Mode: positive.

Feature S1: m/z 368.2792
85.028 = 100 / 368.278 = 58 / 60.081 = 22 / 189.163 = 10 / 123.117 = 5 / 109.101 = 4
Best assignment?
Fragments are those of a acylcarnitine. Mass fits CAR 14:2, C21H37NO4, as [M+H]+.
Peaks: m/z 60.081 C3H10N+ | m/z 85.028 C4H5O2+ | m/z 109.101 C8H13+ | m/z 123.117 C9H15+ | m/z 189.163 C14H21+ | m/z 368.278 C21H38NO4+ (precursor)

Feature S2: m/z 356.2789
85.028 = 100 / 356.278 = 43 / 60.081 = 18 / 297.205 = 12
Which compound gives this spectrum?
Fragments are those of a acylcarnitine. Mass fits CAR 13:1, C20H37NO4, as [M+H]+.
Peaks: m/z 60.081 C3H10N+ | m/z 85.028 C4H5O2+ | m/z 297.205 C17H29O4+ | m/z 356.278 C20H38NO4+ (precursor)

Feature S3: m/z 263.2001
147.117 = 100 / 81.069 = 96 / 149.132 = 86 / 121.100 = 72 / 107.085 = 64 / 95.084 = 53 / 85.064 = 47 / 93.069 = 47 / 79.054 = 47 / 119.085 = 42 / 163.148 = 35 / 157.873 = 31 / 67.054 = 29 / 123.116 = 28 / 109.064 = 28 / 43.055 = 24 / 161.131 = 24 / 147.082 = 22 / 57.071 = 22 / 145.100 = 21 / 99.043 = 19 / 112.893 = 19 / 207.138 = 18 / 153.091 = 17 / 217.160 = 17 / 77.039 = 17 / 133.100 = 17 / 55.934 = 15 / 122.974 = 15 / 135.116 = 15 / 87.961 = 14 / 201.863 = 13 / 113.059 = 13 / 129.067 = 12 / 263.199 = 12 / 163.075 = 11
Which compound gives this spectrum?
The ion is C17H27O2+.
Peaks: m/z 67.054 C5H7+ | m/z 77.039 C6H5+ | m/z 79.054 C6H7+ | m/z 81.069 C6H9+ | m/z 85.064 C5H9O+ | m/z 95.084 C7H11+ | m/z 99.043 C5H7O2+ | m/z 107.085 C8H11+ | m/z 109.064 C7H9O+ | m/z 113.059 C6H9O2+ | m/z 119.085 C9H11+ | m/z 121.100 C9H13+ | m/z 123.116 C9H15+ | m/z 135.116 C10H15+ | m/z 145.100 C11H13+ | m/z 147.117 C11H15+ | m/z 149.132 C11H17+ | m/z 153.091 C9H13O2+ | m/z 163.075 C10H11O2+ | m/z 163.148 C12H19+ | m/z 207.138 C13H19O2+ | m/z 263.199 C17H27O2+ (precursor)

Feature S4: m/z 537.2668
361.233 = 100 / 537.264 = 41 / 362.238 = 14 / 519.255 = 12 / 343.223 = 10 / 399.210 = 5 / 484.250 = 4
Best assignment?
C26H42NaO10+; most likely C26H42O10 as [M+Na]+. No structure assigned.
Peaks: m/z 343.223 C20H32NaO3+ | m/z 361.233 C20H34NaO4+ | m/z 519.255 C26H40NaO9+ | m/z 537.264 C26H42NaO10+ (precursor)

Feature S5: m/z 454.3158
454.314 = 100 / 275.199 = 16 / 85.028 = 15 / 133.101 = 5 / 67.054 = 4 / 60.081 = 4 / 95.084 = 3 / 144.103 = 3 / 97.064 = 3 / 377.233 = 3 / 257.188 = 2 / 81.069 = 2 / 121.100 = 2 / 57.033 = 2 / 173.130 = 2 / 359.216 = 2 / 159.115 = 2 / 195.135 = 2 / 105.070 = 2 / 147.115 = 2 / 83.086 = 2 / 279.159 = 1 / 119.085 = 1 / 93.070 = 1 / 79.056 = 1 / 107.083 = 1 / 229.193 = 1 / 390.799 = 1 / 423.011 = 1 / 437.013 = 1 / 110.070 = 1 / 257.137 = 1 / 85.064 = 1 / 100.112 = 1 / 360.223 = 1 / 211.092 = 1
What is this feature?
[M+H]+ of CAR 18:3;O2, C25H43NO6 (rule-based lipid annotation).
Peaks: m/z 57.033 C3H5O+ | m/z 60.081 C3H10N+ | m/z 67.054 C5H7+ | m/z 81.069 C6H9+ | m/z 83.086 C6H11+ | m/z 85.028 C4H5O2+ | m/z 85.064 C5H9O+ | m/z 93.070 C7H9+ | m/z 97.064 C6H9O+ | m/z 100.112 C6H14N+ | m/z 105.070 C8H9+ | m/z 119.085 C9H11+ | m/z 121.100 C9H13+ | m/z 133.101 C10H13+ | m/z 257.137 C13H21O5+ | m/z 275.199 C18H27O2+ | m/z 279.159 C16H23O4+ | m/z 377.233 C22H33O5+ | m/z 454.314 C25H44NO6+ (precursor)

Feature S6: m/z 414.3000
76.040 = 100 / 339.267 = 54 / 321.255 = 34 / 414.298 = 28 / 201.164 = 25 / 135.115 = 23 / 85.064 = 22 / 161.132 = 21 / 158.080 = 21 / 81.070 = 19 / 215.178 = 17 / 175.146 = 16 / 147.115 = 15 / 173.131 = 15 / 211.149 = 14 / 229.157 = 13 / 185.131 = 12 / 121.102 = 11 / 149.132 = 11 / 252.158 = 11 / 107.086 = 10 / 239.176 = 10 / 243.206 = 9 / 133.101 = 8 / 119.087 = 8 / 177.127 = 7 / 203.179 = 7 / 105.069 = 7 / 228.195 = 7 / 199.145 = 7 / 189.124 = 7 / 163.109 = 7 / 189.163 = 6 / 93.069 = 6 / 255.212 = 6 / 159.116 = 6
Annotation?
[M+H-2H2O]+, C26H43NO5, CC(CCC(=O)NCC(=O)O)C1CCC2C3C(O)CC4CC(O)CCC4(C)C3CCC12C, Glycoursodeoxycholic acid [level 2]. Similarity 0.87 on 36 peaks.
Peaks: m/z 76.040 C2H6NO2+ | m/z 81.070 C6H9+ | m/z 105.069 C8H9+ | m/z 107.086 C8H11+ | m/z 133.101 C10H13+ | m/z 149.132 C11H17+ | m/z 158.080 C7H12NO3+ (piece *C(C)CCC(=O)NCC(=O)O) | m/z 159.116 C12H15+ | m/z 161.132 C12H17+ | m/z 173.131 C13H17+ | m/z 177.127 C12H17O+ | m/z 189.163 C14H21+ | m/z 201.164 C15H21+ | m/z 203.179 C15H23+ | m/z 252.158 C14H22NO3+ | m/z 321.255 C24H33+ | m/z 339.267 C24H35O+ | m/z 414.298 C26H40NO3+ (precursor)

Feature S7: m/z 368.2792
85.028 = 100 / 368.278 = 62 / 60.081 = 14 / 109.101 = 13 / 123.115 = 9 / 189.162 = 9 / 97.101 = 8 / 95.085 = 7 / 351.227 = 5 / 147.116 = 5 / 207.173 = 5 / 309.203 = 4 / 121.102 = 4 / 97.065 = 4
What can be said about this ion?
The ion is C21H38NO4+.
Peaks: m/z 60.081 C3H10N+ | m/z 85.028 C4H5O2+ | m/z 95.085 C7H11+ | m/z 97.065 C6H9O+ | m/z 97.101 C7H13+ | m/z 109.101 C8H13+ | m/z 147.116 C11H15+ | m/z 189.162 C14H21+ | m/z 368.278 C21H38NO4+ (precursor)

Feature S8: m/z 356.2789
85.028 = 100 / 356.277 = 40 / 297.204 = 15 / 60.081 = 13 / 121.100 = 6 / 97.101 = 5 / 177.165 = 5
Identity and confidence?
Lipid: CAR 13:1 (C20H37NO4, [M+H]+).
Peaks: m/z 60.081 C3H10N+ | m/z 85.028 C4H5O2+ | m/z 97.101 C7H13+ | m/z 121.100 C9H13+ | m/z 297.204 C17H29O4+ | m/z 356.277 C20H38NO4+ (precursor)

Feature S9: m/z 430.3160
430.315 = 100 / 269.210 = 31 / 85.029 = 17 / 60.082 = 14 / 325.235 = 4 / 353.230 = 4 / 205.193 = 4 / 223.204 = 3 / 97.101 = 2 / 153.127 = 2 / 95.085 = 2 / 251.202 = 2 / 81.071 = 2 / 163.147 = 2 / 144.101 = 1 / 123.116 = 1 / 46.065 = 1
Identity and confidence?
[M+H]+ of CAR 16:1;O2, C23H43NO6 (rule-based lipid annotation). Only the carbons, unsaturation and extra oxygens of the chain are known.
Peaks: m/z 46.065 C2H8N+ | m/z 85.029 C4H5O2+ | m/z 95.085 C7H11+ | m/z 97.101 C7H13+ | m/z 123.116 C9H15+ | m/z 144.101 C7H14NO2+ | m/z 153.127 C10H17O+ | m/z 269.210 C16H29O3+ | m/z 353.230 C20H33O5+ | m/z 430.315 C23H44NO6+ (precursor)

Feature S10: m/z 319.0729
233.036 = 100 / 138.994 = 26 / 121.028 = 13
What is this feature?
C17H15ClO4, seen as [M+H]+; assigned to Fenofibric acid, CC(C)(Oc1ccc(C(=O)c2ccc(Cl)cc2)cc1)C(=O)O. Class: Benzene and substituted derivatives.
Peaks: m/z 121.028 C7H5O2+ | m/z 138.994 C7H4ClO+ (piece *C(=O)c1ccc(Cl)cc1) | m/z 233.036 C13H10ClO2+ (piece *Oc1ccc(C(=O)c2ccc(Cl)cc2)cc1)
Chance of each structure for C17H15ClO4 [M+H]+: Fenofibric acid, CC(C)(Oc1ccc(C(=O)c2ccc(Cl)cc2)cc1)C(=O)O: 0.97 | something else: 0.03

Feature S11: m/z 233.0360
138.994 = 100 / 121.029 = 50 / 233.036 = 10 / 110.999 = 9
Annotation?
C13H10ClO2+; most likely C13H9ClO2 as [M+H]+. No structure assigned.
Peaks: m/z 110.999 C6H4Cl+ | m/z 121.029 C7H5O2+ | m/z 138.994 C7H4ClO+ | m/z 233.036 C13H10ClO2+ (precursor)
Chance of each structure for C13H9ClO2 [M+H]+: 4-Chloro-4'-hydroxybenzophenone, O=C(c1ccc(O)cc1)c1ccc(Cl)cc1: 0.07 | (4-chlorophenyl)-(2-hydroxyphenyl)methanone, O=C(c1ccc(Cl)cc1)c1ccccc1O: 0.04 | something else: 0.89

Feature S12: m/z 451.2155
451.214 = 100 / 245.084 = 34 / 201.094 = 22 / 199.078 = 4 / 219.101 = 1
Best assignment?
Not annotated.

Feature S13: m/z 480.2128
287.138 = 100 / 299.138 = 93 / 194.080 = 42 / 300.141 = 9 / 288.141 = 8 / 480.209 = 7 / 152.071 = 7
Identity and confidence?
C26H30N3O6+; most likely C26H29N3O6 as [M+H]+. No structure assigned. Class: Tetrapyrroles and derivatives.
Peaks: m/z 152.071 C8H10NO2+ | m/z 194.080 C10H12NO3+ | m/z 287.138 C16H19N2O3+ | m/z 299.138 C17H19N2O3+ | m/z 480.209 C26H30N3O6+ (precursor)
Chance of each structure for C26H29N3O6 [M+H]+: C=CC1=C(C)C(=Cc2[nH]c(Cc3[nH]c(C=O)c(C)c3CCC(=O)O)c(CCC(=O)O)c2C)NC1=O: 0.22 | C=CC1=C(C)C(=O)NC1=Cc1[nH]c(Cc2[nH]c(C=O)c(C)c2CCC(=O)O)c(CCC(=O)O)c1C: 0.18 | something else: 0.60

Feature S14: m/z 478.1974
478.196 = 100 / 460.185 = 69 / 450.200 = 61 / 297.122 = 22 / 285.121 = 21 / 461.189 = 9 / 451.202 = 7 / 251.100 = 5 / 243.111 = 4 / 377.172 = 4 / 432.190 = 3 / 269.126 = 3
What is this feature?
The ion is C26H28N3O6+. Class: Tetrapyrroles and derivatives.
Peaks: m/z 285.121 C13H19NO6+• | m/z 297.122 C17H17N2O3+ | m/z 432.190 C25H26N3O4+ | m/z 450.200 C25H28N3O5+ | m/z 460.185 C26H26N3O5+ | m/z 478.196 C26H28N3O6+ (precursor)
Chance of each structure for C26H27N3O6 [M+H]+: C=CC1=C(C)C(=O)N=C1C=c1[nH]c(=Cc2[nH]c(C=O)c(C)c2CCC(=O)O)c(CCC(=O)O)c1C (in silico): 0.06 | C=CC1=C(C)C(C=c2[nH]c(=Cc3[nH]c(C=O)c(C)c3CCC(=O)O)c(CCC(=O)O)c2C)=NC1=O (in silico): 0.06 | something else: 0.88

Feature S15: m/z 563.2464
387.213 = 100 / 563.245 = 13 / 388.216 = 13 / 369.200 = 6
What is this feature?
C27H40NaO11+; most likely C27H40O11 as [M+Na]+. No structure assigned.
Peaks: m/z 387.213 C21H32NaO5+ | m/z 563.245 C27H40NaO11+ (precursor)
Chance of each structure for C27H40O11 [M+Na]+: CC12CCC(OC3OC(C(=O)O)C(O)C(O)C3O)CC1CCC1C2C(=O)CC2(C)C1CCC2(O)C(=O)CO: 0.14 | something else: 0.86

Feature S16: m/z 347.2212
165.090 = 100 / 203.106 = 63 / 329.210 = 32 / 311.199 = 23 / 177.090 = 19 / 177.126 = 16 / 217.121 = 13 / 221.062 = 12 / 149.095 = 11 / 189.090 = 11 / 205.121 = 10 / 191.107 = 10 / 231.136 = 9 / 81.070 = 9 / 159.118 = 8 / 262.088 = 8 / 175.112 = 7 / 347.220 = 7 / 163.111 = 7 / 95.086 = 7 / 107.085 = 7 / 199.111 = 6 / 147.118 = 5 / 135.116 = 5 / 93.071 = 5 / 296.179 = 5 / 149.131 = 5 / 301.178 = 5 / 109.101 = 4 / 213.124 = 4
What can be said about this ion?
The ion is C21H31O4+.
Peaks: m/z 81.070 C6H9+ | m/z 95.086 C7H11+ | m/z 107.085 C8H11+ | m/z 109.101 C8H13+ | m/z 135.116 C10H15+ | m/z 149.095 C10H13O+ | m/z 163.111 C11H15O+ | m/z 165.090 C10H13O2+ | m/z 175.112 C12H15O+ | m/z 177.090 C11H13O2+ | m/z 177.126 C12H17O+ | m/z 189.090 C12H13O2+ | m/z 191.107 C12H15O2+ | m/z 199.111 C14H15O+ | m/z 203.106 C13H15O2+ | m/z 205.121 C13H17O2+ | m/z 217.121 C14H17O2+ | m/z 231.136 C15H19O2+ | m/z 301.178 C19H25O3+ | m/z 311.199 C21H27O2+ | m/z 329.210 C21H29O3+ | m/z 347.220 C21H31O4+ (precursor)

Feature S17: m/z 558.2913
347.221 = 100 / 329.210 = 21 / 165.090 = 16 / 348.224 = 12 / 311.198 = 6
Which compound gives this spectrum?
C27H44NO11+; most likely C27H40O11 as [M+NH4]+. No structure assigned.
Peaks: m/z 165.090 C10H13O2+ | m/z 329.210 C21H29O3+ | m/z 347.221 C21H31O4+

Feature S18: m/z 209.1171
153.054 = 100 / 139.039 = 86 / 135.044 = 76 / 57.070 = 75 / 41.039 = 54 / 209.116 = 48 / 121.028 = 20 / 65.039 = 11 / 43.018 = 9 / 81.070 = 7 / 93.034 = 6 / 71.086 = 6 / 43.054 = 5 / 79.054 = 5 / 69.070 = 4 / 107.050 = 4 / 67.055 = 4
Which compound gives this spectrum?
The ion is C12H17O3+.
Peaks: m/z 41.039 C3H5+ | m/z 43.018 C2H3O+ | m/z 43.054 C3H7+ | m/z 57.070 C4H9+ | m/z 65.039 C5H5+ | m/z 69.070 C5H9+ | m/z 71.086 C5H11+ | m/z 79.054 C6H7+ | m/z 81.070 C6H9+ | m/z 93.034 C6H5O+ | m/z 107.050 C7H7O+ | m/z 121.028 C7H5O2+ | m/z 135.044 C8H7O2+ | m/z 139.039 C7H7O3+ | m/z 153.054 C8H9O3+ | m/z 209.116 C12H17O3+ (precursor)

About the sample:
Source: Homo sapiens
MS platform: 6545 Q-TOF LC/MS
Study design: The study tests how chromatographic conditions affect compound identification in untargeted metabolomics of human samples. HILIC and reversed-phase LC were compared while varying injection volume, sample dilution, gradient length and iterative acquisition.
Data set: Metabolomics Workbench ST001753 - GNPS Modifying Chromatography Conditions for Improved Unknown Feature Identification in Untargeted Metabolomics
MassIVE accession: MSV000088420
